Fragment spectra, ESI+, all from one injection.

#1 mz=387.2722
peakList = [(178.1199,20,"C9H17NNaO+"),(205.1308,100,"C10H18N2NaO+ (C10H18N2O lost)"),(206.1329,10)]
-> Composition C20H36N4NaO2+; not identified further. Confidence 0.98. tR 3.5 min.

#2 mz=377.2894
peakList = [(95.0861,81,"C7H11+"),(107.0863,60,"C8H11+"),(109.1019,75,"C8H13+"),(121.0652,39,"C8H9O+"),(121.1004,93,"C9H13+"),(123.1162,66,"C9H15+"),(133.0993,37),(135.1170,100,"C10H15+"),(137.1317,69,"C10H17+"),(149.1324,65,"C11H17+"),(161.1317,40,"C12H17+"),(163.1464,43),(177.1659,43),(305.2448,44)]
-> Formula only (level 4): ion C20H41O6+; adduct uncertain. tR 3.7 min.

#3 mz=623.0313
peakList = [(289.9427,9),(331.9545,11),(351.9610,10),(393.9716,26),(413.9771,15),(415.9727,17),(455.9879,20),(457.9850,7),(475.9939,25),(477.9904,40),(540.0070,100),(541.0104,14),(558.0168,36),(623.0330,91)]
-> No annotation. tR 1.6 min.

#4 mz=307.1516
peakList = [(119.0831,16),(147.0804,14,"C10H11O+ (C5H13NaO4 lost)"),(149.0604,14,"C9H9O2+ (C6H15NaO3 lost)"),(155.0838,17),(159.1162,15,"C12H15+ (C3H9NaO5 lost)"),(161.0932,18,"C9H14NaO+ (C6H10O4 lost)"),(175.1101,16,"C10H16NaO+ (C5H8O4 lost)"),(179.0688,15),(185.1334,17),(189.1278,15,"C13H17O+ (C2H7NaO4 lost)"),(191.1047,19,"C10H16NaO2+ (C5H8O3 lost)"),(205.1175,14),(305.1343,16),(307.1505,100,"precursor")]
-> C15H24NaO5+; most likely C15H24O5 as [M+Na]+. No structure assigned. Confidence 1.00. tR 3.2 min.
Candidates for C15H24O5 [M+Na]+, with the chance of each: Dihydroartemisinin, CC1CCC2C(C)C(O)OC3OC4(C)CCC1C32OO4 (0.12); other (0.88)

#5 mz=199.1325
peakList = [(95.0505,14),(97.0649,8,"C6H9O+ (C5H10O2 lost)"),(103.0562,12),(105.0682,38),(106.0779,8),(107.0856,14,"C8H11+ (C3H8O3 lost)"),(113.0591,9,"C6H9O2+ (C5H10O lost)"),(121.1006,100,"C9H13+ (C2H6O3 lost)"),(122.1049,26),(133.0766,7),(135.0799,7,"C9H11O+ (C2H8O2 lost)"),(135.1160,14,"C10H15+ (CH2O2 + H2O lost)"),(140.0478,9),(153.0963,7)]
-> Composition C11H19O3+; not identified further. Confidence 0.97. tR 2.5 min.

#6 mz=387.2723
peakList = [(178.1201,21,"C9H17NNaO+"),(205.1309,100,"C10H18N2NaO+ (C10H18N2O lost)"),(206.1347,11)]
-> Composition C20H36N4NaO2+; not identified further. Confidence 0.98. tR 3.5 min.

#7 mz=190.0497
peakList = [(116.0496,12,"C8H6N+ (C2H2O3 lost)"),(134.0593,4,"C8H8NO+ (C2O2 lost)"),(144.0443,17,"C9H6NO+ (CH2O2 lost)"),(162.0547,100,"C9H8NO2+ (CO lost)"),(163.0583,12),(190.0494,3,"precursor")]
-> Composition C10H8NO3+; not identified further. Confidence 1.00. tR 1.1 min.

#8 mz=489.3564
peakList = [(109.1024,17),(119.0848,14,"C9H11+"),(121.1012,22,"C9H13+"),(135.1166,20,"C10H15+"),(145.1004,24,"C11H13+"),(173.1317,18,"C13H17+"),(175.1478,28,"C13H19+"),(177.1618,15),(187.1490,49),(205.1576,49,"C14H21O+"),(223.1686,35,"C14H23O2+"),(247.1685,13,"C16H23O2+"),(471.3472,16,"C30H47O4+ (H2O lost)"),(489.3560,100,"precursor")]
-> Composition C30H49O5+; not identified further. Confidence 1.00. tR 4.2 min.

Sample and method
Organism or sample type: Atta texana
Instrument: maXis
Material: fungus garden
Method: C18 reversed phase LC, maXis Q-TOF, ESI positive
Extract: dichloromethane-methanol (2:1)
Setting: fungus garden layer C
Study: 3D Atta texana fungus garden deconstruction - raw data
Keywords: Atta texana, Fungus-growing Atta texana
Accession: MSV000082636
